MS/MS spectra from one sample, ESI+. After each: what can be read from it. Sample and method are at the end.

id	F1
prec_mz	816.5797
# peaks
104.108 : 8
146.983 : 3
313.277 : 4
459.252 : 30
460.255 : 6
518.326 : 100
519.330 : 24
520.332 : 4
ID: No confident match or formula. tR 6.0 min.

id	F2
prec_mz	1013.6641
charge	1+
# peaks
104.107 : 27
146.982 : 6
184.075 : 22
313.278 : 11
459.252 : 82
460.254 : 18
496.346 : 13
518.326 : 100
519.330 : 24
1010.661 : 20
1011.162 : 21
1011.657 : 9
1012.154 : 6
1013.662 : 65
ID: Ion formula C48H100N2NaO14P2+; adduct and structure open. Likely class: Glycerophospholipids. tR 6.0 min.
Peak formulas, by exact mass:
- 1013.662: C48H100N2NaO14P2+ (precursor)
- 104.107: C5H14NO+

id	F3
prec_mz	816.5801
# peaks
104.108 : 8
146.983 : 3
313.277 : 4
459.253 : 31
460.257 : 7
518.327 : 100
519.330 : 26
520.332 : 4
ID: No annotation. tR 6.0 min.

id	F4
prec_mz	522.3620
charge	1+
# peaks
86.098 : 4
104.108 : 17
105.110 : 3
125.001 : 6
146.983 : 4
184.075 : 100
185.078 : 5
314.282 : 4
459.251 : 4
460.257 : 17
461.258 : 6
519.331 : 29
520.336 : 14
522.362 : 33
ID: Ion formula C26H53NO7P+; adduct and structure open. Likely class: Glycerophospholipids. tR 6.0 min.
Peak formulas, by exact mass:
- 125.001: C2H6O4P+
- 104.108: C5H14NO+

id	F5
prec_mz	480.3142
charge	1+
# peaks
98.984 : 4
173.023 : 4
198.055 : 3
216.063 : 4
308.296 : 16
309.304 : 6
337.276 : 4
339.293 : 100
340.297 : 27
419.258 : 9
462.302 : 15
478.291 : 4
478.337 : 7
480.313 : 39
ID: Ion C23H47NO7P+, likely [M+H]+ of C23H46NO7P; structure open. Likely class: Glycerophospholipids. tR 6.0 min.
Peak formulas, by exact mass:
- 480.313: C23H47NO7P+ (precursor)
- 462.302: C23H45NO6P+ loss of H2O
- 419.258: C21H40O6P+ loss of C2H7NO
- 339.293: C21H39O3+
- 337.276: C21H37O3+
- 308.296: C20H38NO+

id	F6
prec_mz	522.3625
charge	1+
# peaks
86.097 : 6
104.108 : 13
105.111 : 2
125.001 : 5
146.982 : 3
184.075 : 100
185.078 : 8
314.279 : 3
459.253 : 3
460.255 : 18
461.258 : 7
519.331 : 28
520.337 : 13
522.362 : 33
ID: Ion formula C26H53NO7P+; adduct and structure open. Likely class: Glycerophospholipids. tR 6.0 min.
Peak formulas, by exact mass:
- 125.001: C2H6O4P+
- 104.108: C5H14NO+
- 86.097: C5H12N+

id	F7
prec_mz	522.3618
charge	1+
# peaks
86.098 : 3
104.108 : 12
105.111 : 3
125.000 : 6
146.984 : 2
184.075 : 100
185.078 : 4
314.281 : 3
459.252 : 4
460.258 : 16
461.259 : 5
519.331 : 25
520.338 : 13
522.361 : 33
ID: Ion formula C26H53NO7P+; adduct and structure open. Likely class: Glycerophospholipids. tR 6.1 min.
Peak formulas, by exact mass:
- 522.361: C26H53NO7P+ (precursor)
- 125.000: C2H6O4P+
- 104.108: C5H14NO+

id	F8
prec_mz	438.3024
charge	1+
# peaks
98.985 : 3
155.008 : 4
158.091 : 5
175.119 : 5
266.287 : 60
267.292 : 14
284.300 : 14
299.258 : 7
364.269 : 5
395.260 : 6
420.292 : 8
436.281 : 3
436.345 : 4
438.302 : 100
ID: Ion C21H45NO6P+, likely [M+H]+ of C21H44NO6P; structure open. Likely class: Glycerophospholipids. tR 6.1 min.
Peak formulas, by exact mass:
- 438.302: C21H45NO6P+ (precursor)
- 420.292: C21H43NO5P+ loss of H2O
- 395.260: C19H40O6P+ loss of C2H5N
- 299.258: C18H35O3+
- 266.287: C18H36N+
- 98.985: H4O4P+

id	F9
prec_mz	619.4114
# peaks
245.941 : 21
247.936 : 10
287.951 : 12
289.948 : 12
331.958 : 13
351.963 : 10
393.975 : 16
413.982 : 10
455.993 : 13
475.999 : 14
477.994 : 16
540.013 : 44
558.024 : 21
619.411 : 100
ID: Not annotated. tR 6.1 min.

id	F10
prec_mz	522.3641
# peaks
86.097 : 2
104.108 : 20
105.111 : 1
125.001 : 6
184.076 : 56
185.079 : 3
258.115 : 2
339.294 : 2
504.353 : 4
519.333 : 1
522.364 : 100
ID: Not annotated. tR 6.2 min.

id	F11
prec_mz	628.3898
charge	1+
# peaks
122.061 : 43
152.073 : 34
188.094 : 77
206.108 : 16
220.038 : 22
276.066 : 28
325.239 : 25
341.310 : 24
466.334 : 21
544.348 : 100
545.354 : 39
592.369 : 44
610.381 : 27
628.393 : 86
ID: Formula only (level 4): C33H59NO6P2, [M+H]+. tR 6.4 min.
Peak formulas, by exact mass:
- 628.393: C33H60NO6P2+ (precursor)
- 610.381: C33H58NO5P2+ loss of H2O
- 592.369: C33H56NO4P2+ loss of 2 H2O
- 122.061: C7H8NO+

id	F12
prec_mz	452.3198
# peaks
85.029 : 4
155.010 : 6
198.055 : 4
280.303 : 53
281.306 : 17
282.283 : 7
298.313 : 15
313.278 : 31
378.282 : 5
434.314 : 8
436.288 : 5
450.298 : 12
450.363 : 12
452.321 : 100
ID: Not annotated. tR 6.5 min.

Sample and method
Organism or sample type: Homo sapiens
Acquired on: impact
Preparation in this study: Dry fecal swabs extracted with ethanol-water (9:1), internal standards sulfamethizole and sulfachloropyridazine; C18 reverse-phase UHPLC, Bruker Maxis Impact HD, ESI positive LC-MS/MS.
Sample metadata: method: C18 reverse phase, ESI positive, Maxis Impact HD; material: feces; extract: ethanol-water (9:1); clinical group: healthy; time: day 2
Project: Malawi Legume Study
MassIVE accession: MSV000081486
